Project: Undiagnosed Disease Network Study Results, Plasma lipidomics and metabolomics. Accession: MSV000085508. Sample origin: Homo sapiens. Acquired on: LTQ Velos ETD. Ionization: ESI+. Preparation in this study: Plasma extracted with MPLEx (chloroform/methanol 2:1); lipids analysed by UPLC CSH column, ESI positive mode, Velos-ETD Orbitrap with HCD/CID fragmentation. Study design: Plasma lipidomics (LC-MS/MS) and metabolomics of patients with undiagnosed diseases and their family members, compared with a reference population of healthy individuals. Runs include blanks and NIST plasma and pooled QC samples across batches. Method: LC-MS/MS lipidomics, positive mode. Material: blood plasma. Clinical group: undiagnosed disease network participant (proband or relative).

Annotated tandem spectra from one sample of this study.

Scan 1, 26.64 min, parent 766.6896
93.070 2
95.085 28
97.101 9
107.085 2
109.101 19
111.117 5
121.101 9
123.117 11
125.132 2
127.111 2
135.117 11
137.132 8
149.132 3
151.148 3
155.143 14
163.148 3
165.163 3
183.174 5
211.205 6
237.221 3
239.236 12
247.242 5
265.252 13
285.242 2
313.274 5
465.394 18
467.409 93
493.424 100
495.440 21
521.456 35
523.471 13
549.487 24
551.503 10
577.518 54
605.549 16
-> Lipid: TG 44:1 (C47H88O6, [M+NH4]+). Only the total of carbons and double bonds is known.
Peak formulas, by exact mass: 95.085: C7H11+; 97.101: C7H13+; 109.101: C8H13+; 111.117: C8H15+; 121.101: C9H13+; 123.117: C9H15+; 135.117: C10H15+; 137.132: C10H17+; 155.143: C10H19O+; 183.174: C12H23O+; 211.205: C14H27O+; 239.236: C16H31O+; 247.242: C18H31+; 265.252: C18H33O+; 313.274: C19H37O3+; 465.394: C29H53O4+; 467.409: C29H55O4+; 493.424: C31H57O4+; 495.440: C31H59O4+; 521.456: C33H61O4+; 523.471: C33H63O4+; 549.487: C35H65O4+; 551.503: C35H67O4+; 577.518: C37H69O4+; 605.549: C39H73O4+

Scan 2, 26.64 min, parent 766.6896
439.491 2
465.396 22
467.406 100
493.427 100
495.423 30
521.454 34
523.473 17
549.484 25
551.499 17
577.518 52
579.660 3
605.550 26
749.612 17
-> triacylglycerol; TG 44:1; C47H88O6; [M+NH4]+.
Peak formulas, by exact mass: 521.454: C33H61O4+; 523.473: C33H63O4+; 577.518: C37H69O4+; 605.550: C39H73O4+

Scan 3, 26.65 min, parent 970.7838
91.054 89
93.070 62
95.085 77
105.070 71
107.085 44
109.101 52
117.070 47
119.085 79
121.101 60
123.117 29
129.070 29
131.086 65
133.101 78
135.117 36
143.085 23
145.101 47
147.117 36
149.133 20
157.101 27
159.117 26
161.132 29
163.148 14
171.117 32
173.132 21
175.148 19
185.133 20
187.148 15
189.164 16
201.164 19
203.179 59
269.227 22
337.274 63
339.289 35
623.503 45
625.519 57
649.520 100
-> Lipid: TG 60:11 (C63H100O6, [M+NH4]+). Sum composition; the individual chains are not resolved.
Peak formulas, by exact mass: 91.054: C7H7+; 93.070: C7H9+; 95.085: C7H11+; 105.070: C8H9+; 107.085: C8H11+; 109.101: C8H13+; 117.070: C9H9+; 119.085: C9H11+; 121.101: C9H13+; 123.117: C9H15+; 129.070: C10H9+; 131.086: C10H11+; 133.101: C10H13+; 135.117: C10H15+; 143.085: C11H11+; 145.101: C11H13+; 147.117: C11H15+; 149.133: C11H17+; 157.101: C12H13+; 159.117: C12H15+; 161.132: C12H17+; 163.148: C12H19+; 171.117: C13H15+; 173.132: C13H17+; 175.148: C13H19+; 185.133: C14H17+; 187.148: C14H19+; 189.164: C14H21+; 201.164: C15H21+; 203.179: C15H23+; 269.227: C20H29+; 337.274: C21H37O3+; 339.289: C21H39O3+; 623.503: C41H67O4+; 625.519: C41H69O4+; 649.520: C43H69O4+

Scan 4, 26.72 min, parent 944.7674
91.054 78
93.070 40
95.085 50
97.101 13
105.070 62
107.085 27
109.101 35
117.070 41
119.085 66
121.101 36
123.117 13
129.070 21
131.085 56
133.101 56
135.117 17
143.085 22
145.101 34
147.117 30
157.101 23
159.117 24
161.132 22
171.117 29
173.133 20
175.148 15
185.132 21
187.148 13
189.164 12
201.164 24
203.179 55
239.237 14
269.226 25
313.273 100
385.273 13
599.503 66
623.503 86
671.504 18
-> [M+NH4]+ of TG 58:10, C61H98O6 (rule-based lipid annotation).
Peak formulas, by exact mass: 91.054: C7H7+; 93.070: C7H9+; 95.085: C7H11+; 97.101: C7H13+; 105.070: C8H9+; 107.085: C8H11+; 109.101: C8H13+; 117.070: C9H9+; 119.085: C9H11+; 121.101: C9H13+; 123.117: C9H15+; 129.070: C10H9+; 131.085: C10H11+; 133.101: C10H13+; 135.117: C10H15+; 143.085: C11H11+; 145.101: C11H13+; 147.117: C11H15+; 157.101: C12H13+; 159.117: C12H15+; 161.132: C12H17+; 171.117: C13H15+; 173.133: C13H17+; 175.148: C13H19+; 185.132: C14H17+; 187.148: C14H19+; 189.164: C14H21+; 201.164: C15H21+; 203.179: C15H23+; 239.237: C16H31O+; 269.226: C20H29+; 313.273: C19H37O3+; 385.273: C25H37O3+; 599.503: C39H67O4+; 623.503: C41H67O4+; 671.504: C45H67O4+

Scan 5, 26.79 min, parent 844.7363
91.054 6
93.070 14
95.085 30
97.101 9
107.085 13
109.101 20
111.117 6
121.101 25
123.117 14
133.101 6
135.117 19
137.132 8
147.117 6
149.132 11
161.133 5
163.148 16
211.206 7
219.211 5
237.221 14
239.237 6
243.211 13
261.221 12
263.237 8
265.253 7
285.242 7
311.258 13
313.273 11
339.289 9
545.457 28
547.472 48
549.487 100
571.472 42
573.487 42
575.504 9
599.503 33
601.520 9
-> Lipid: TG 50:4 (C53H94O6, [M+NH4]+).
Peak formulas, by exact mass: 91.054: C7H7+; 93.070: C7H9+; 95.085: C7H11+; 97.101: C7H13+; 107.085: C8H11+; 109.101: C8H13+; 111.117: C8H15+; 121.101: C9H13+; 123.117: C9H15+; 133.101: C10H13+; 135.117: C10H15+; 137.132: C10H17+; 147.117: C11H15+; 149.132: C11H17+; 161.133: C12H17+; 163.148: C12H19+; 211.206: C14H27O+; 219.211: C16H27+; 237.221: C16H29O+; 239.237: C16H31O+; 243.211: C18H27+; 261.221: C18H29O+; 263.237: C18H31O+; 265.253: C18H33O+; 285.242: C17H33O3+; 311.258: C19H35O3+; 313.273: C19H37O3+; 339.289: C21H39O3+; 545.457: C35H61O4+; 547.472: C35H63O4+; 549.487: C35H65O4+; 571.472: C37H63O4+; 573.487: C37H65O4+; 575.504: C37H67O4+; 599.503: C39H67O4+; 601.520: C39H69O4+

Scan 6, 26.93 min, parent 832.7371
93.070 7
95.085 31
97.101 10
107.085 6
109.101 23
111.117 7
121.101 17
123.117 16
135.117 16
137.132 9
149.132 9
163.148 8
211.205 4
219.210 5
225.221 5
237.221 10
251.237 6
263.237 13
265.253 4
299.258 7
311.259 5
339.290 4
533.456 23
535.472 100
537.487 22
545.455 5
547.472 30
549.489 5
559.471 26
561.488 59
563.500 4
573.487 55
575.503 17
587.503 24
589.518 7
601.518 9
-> Level 3: TG 49:3 | C52H94O6 | [M+NH4]+.
Peak formulas, by exact mass: 93.070: C7H9+; 95.085: C7H11+; 97.101: C7H13+; 107.085: C8H11+; 109.101: C8H13+; 111.117: C8H15+; 121.101: C9H13+; 123.117: C9H15+; 135.117: C10H15+; 137.132: C10H17+; 149.132: C11H17+; 163.148: C12H19+; 211.205: C14H27O+; 219.210: C16H27+; 225.221: C15H29O+; 237.221: C16H29O+; 251.237: C17H31O+; 263.237: C18H31O+; 265.253: C18H33O+; 299.258: C18H35O3+; 339.290: C21H39O3+; 533.456: C34H61O4+; 535.472: C34H63O4+; 537.487: C34H65O4+; 545.455: C35H61O4+; 547.472: C35H63O4+; 559.471: C36H63O4+; 561.488: C36H65O4+; 573.487: C37H65O4+; 575.503: C37H67O4+; 587.503: C38H67O4+; 589.518: C38H69O4+; 601.518: C39H69O4+

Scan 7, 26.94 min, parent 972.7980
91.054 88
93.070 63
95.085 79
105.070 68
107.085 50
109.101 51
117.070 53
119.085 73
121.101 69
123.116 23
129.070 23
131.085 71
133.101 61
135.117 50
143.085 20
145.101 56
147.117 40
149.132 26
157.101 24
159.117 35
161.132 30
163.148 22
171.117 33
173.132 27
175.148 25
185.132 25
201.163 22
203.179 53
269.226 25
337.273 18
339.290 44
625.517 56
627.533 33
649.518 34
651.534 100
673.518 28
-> Lipid: TG 60:10 (C63H102O6, [M+NH4]+).
Peak formulas, by exact mass: 91.054: C7H7+; 93.070: C7H9+; 95.085: C7H11+; 105.070: C8H9+; 107.085: C8H11+; 109.101: C8H13+; 117.070: C9H9+; 119.085: C9H11+; 121.101: C9H13+; 123.116: C9H15+; 129.070: C10H9+; 131.085: C10H11+; 133.101: C10H13+; 135.117: C10H15+; 143.085: C11H11+; 145.101: C11H13+; 147.117: C11H15+; 149.132: C11H17+; 157.101: C12H13+; 159.117: C12H15+; 161.132: C12H17+; 163.148: C12H19+; 171.117: C13H15+; 173.132: C13H17+; 175.148: C13H19+; 185.132: C14H17+; 201.163: C15H21+; 203.179: C15H23+; 269.226: C20H29+; 337.273: C21H37O3+; 339.290: C21H39O3+; 625.517: C41H69O4+; 627.533: C41H71O4+; 649.518: C43H69O4+; 651.534: C43H71O4+; 673.518: C45H69O4+

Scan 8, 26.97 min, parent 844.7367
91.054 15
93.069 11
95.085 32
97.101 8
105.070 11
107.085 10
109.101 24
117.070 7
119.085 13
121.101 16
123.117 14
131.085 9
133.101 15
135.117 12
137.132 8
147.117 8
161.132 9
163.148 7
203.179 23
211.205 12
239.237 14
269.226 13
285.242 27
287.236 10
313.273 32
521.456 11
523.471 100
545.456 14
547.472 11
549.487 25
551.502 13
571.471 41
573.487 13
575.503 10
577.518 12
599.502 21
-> [M+NH4]+ of TG 50:4, C53H94O6 (rule-based lipid annotation).
Peak formulas, by exact mass: 91.054: C7H7+; 93.069: C7H9+; 95.085: C7H11+; 97.101: C7H13+; 105.070: C8H9+; 107.085: C8H11+; 109.101: C8H13+; 117.070: C9H9+; 119.085: C9H11+; 121.101: C9H13+; 123.117: C9H15+; 131.085: C10H11+; 133.101: C10H13+; 135.117: C10H15+; 137.132: C10H17+; 147.117: C11H15+; 161.132: C12H17+; 163.148: C12H19+; 203.179: C15H23+; 211.205: C14H27O+; 239.237: C16H31O+; 269.226: C20H29+; 285.242: C17H33O3+; 287.236: C20H31O+; 313.273: C19H37O3+; 521.456: C33H61O4+; 523.471: C33H63O4+; 545.456: C35H61O4+; 547.472: C35H63O4+; 549.487: C35H65O4+; 551.502: C35H67O4+; 571.471: C37H63O4+; 573.487: C37H65O4+; 575.503: C37H67O4+; 577.518: C37H69O4+; 599.502: C39H67O4+

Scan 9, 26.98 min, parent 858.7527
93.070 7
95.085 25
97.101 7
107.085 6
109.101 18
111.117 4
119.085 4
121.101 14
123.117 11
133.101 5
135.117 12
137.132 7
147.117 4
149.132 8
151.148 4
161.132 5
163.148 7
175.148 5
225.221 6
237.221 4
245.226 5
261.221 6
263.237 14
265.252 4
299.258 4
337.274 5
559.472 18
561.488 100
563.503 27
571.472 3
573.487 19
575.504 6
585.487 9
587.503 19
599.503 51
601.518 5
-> Level 3: TG 51:4 | C54H96O6 | [M+NH4]+.
Peak formulas, by exact mass: 93.070: C7H9+; 95.085: C7H11+; 97.101: C7H13+; 107.085: C8H11+; 109.101: C8H13+; 121.101: C9H13+; 123.117: C9H15+; 133.101: C10H13+; 135.117: C10H15+; 137.132: C10H17+; 147.117: C11H15+; 149.132: C11H17+; 161.132: C12H17+; 163.148: C12H19+; 175.148: C13H19+; 225.221: C15H29O+; 237.221: C16H29O+; 245.226: C18H29+; 261.221: C18H29O+; 263.237: C18H31O+; 299.258: C18H35O3+; 337.274: C21H37O3+; 559.472: C36H63O4+; 561.488: C36H65O4+; 563.503: C36H67O4+; 573.487: C37H65O4+; 575.504: C37H67O4+; 585.487: C38H65O4+; 587.503: C38H67O4+; 599.503: C39H67O4+; 601.518: C39H69O4+

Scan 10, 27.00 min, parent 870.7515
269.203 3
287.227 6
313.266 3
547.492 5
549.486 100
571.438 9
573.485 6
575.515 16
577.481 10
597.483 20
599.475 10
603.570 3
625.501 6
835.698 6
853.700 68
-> Ion formula probably C55H100NO6+.
Peak formulas, by exact mass: 547.492: C32H67O6+; 549.486: C35H65O4+; 573.485: C37H65O4+; 577.481: C36H65O5+

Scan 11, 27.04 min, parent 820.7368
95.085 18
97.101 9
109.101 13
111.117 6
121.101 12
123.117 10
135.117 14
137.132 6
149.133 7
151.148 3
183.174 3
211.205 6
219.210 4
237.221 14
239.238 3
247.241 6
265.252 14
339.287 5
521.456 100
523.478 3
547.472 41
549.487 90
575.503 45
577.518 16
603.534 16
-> triacylglycerol; TG 48:2; C51H94O6; [M+NH4]+.
Peak formulas, by exact mass: 95.085: C7H11+; 97.101: C7H13+; 109.101: C8H13+; 111.117: C8H15+; 121.101: C9H13+; 123.117: C9H15+; 135.117: C10H15+; 137.132: C10H17+; 149.133: C11H17+; 211.205: C14H27O+; 219.210: C16H27+; 237.221: C16H29O+; 247.241: C18H31+; 265.252: C18H33O+; 521.456: C33H61O4+; 547.472: C35H63O4+; 549.487: C35H65O4+; 575.503: C37H67O4+; 577.518: C37H69O4+; 603.534: C39H71O4+

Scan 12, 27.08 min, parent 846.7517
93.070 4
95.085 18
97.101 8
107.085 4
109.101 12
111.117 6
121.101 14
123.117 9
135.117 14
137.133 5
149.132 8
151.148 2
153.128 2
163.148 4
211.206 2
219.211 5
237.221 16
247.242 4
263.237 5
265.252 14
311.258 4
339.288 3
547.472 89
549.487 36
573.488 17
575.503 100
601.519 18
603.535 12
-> Level 3: TG 50:3 | C53H96O6 | [M+NH4]+.
Peak formulas, by exact mass: 93.070: C7H9+; 95.085: C7H11+; 97.101: C7H13+; 107.085: C8H11+; 109.101: C8H13+; 111.117: C8H15+; 121.101: C9H13+; 123.117: C9H15+; 135.117: C10H15+; 137.133: C10H17+; 149.132: C11H17+; 219.211: C16H27+; 237.221: C16H29O+; 263.237: C18H31O+; 265.252: C18H33O+; 311.258: C19H35O3+; 547.472: C35H63O4+; 549.487: C35H65O4+; 573.488: C37H65O4+; 575.503: C37H67O4+; 601.519: C39H69O4+; 603.535: C39H71O4+

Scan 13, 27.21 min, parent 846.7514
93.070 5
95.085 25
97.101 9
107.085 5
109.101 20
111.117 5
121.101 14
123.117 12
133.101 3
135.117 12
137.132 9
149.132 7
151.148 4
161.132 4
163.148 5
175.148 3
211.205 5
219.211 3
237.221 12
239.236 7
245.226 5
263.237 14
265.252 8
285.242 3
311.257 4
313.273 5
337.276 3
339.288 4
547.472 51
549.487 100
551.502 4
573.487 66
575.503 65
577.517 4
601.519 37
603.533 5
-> triacylglycerol; TG 50:3; C53H96O6; [M+NH4]+.
Peak formulas, by exact mass: 93.070: C7H9+; 95.085: C7H11+; 97.101: C7H13+; 107.085: C8H11+; 109.101: C8H13+; 111.117: C8H15+; 121.101: C9H13+; 123.117: C9H15+; 135.117: C10H15+; 137.132: C10H17+; 149.132: C11H17+; 151.148: C11H19+; 163.148: C12H19+; 211.205: C14H27O+; 237.221: C16H29O+; 239.236: C16H31O+; 245.226: C18H29+; 263.237: C18H31O+; 265.252: C18H33O+; 313.273: C19H37O3+; 547.472: C35H63O4+; 549.487: C35H65O4+; 573.487: C37H65O4+; 575.503: C37H67O4+; 577.517: C37H69O4+; 601.519: C39H69O4+; 603.533: C39H71O4+

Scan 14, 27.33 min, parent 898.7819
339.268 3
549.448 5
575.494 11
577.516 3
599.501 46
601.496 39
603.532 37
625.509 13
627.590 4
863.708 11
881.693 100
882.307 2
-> [M+NH4]+ of TG 54:5, C57H100O6 (rule-based lipid annotation).
Peak formulas, by exact mass: 599.501: C39H67O4+; 603.532: C39H71O4+; 627.590: C39H79O5+

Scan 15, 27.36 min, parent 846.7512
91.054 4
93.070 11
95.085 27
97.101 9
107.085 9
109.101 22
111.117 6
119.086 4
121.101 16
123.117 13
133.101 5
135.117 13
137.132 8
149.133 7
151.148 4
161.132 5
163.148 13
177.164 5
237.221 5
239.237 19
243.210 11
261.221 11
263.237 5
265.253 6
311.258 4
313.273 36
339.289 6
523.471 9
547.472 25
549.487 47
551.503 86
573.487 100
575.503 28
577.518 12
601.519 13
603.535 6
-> Lipid: TG 50:3 (C53H96O6, [M+NH4]+).
Peak formulas, by exact mass: 91.054: C7H7+; 93.070: C7H9+; 95.085: C7H11+; 97.101: C7H13+; 107.085: C8H11+; 109.101: C8H13+; 111.117: C8H15+; 121.101: C9H13+; 123.117: C9H15+; 133.101: C10H13+; 135.117: C10H15+; 137.132: C10H17+; 149.133: C11H17+; 151.148: C11H19+; 161.132: C12H17+; 163.148: C12H19+; 177.164: C13H21+; 237.221: C16H29O+; 239.237: C16H31O+; 243.210: C18H27+; 261.221: C18H29O+; 263.237: C18H31O+; 265.253: C18H33O+; 311.258: C19H35O3+; 313.273: C19H37O3+; 339.289: C21H39O3+; 523.471: C33H63O4+; 547.472: C35H63O4+; 549.487: C35H65O4+; 551.503: C35H67O4+; 573.487: C37H65O4+; 575.503: C37H67O4+; 577.518: C37H69O4+; 601.519: C39H69O4+; 603.535: C39H71O4+

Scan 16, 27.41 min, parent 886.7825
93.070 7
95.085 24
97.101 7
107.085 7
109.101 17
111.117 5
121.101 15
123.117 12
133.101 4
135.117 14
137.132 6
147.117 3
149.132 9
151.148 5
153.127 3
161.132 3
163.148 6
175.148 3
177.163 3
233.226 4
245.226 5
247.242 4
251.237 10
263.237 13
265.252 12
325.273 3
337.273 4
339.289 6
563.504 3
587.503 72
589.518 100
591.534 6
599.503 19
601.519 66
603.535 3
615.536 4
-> [M+NH4]+ of TG 53:4, C56H100O6 (rule-based lipid annotation).
Peak formulas, by exact mass: 93.070: C7H9+; 95.085: C7H11+; 97.101: C7H13+; 107.085: C8H11+; 109.101: C8H13+; 111.117: C8H15+; 121.101: C9H13+; 123.117: C9H15+; 133.101: C10H13+; 135.117: C10H15+; 137.132: C10H17+; 149.132: C11H17+; 151.148: C11H19+; 163.148: C12H19+; 245.226: C18H29+; 247.242: C18H31+; 251.237: C17H31O+; 263.237: C18H31O+; 265.252: C18H33O+; 337.273: C21H37O3+; 339.289: C21H39O3+; 587.503: C38H67O4+; 589.518: C38H69O4+; 591.534: C38H71O4+; 599.503: C39H67O4+; 601.519: C39H69O4+; 615.536: C40H71O4+

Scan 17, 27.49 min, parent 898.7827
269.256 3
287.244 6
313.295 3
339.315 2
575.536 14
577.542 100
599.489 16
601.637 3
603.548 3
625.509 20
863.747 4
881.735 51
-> The ion is C57H104NO6+. Class: Glycerolipids. Confidence 0.92.
Peak formulas, by exact mass: 599.489: C38H65NO4+•; 863.747: C57H99O5+

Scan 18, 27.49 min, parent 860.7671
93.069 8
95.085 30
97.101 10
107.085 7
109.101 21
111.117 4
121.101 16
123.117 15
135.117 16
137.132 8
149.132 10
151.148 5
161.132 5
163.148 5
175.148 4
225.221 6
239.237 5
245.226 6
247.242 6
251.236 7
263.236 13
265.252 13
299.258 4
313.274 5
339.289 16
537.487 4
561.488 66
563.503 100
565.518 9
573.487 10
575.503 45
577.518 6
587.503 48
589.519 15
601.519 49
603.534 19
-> Level 3: TG 51:3 | C54H98O6 | [M+NH4]+.
Peak formulas, by exact mass: 93.069: C7H9+; 95.085: C7H11+; 97.101: C7H13+; 107.085: C8H11+; 109.101: C8H13+; 111.117: C8H15+; 121.101: C9H13+; 123.117: C9H15+; 135.117: C10H15+; 137.132: C10H17+; 149.132: C11H17+; 151.148: C11H19+; 161.132: C12H17+; 163.148: C12H19+; 175.148: C13H19+; 225.221: C15H29O+; 239.237: C16H31O+; 245.226: C18H29+; 247.242: C18H31+; 251.236: C17H31O+; 263.236: C18H31O+; 265.252: C18H33O+; 299.258: C18H35O3+; 313.274: C19H37O3+; 339.289: C21H39O3+; 537.487: C34H65O4+; 561.488: C36H65O4+; 563.503: C36H67O4+; 565.518: C36H69O4+; 573.487: C37H65O4+; 575.503: C37H67O4+; 577.518: C37H69O4+; 587.503: C38H67O4+; 589.519: C38H69O4+; 601.519: C39H69O4+; 603.534: C39H71O4+
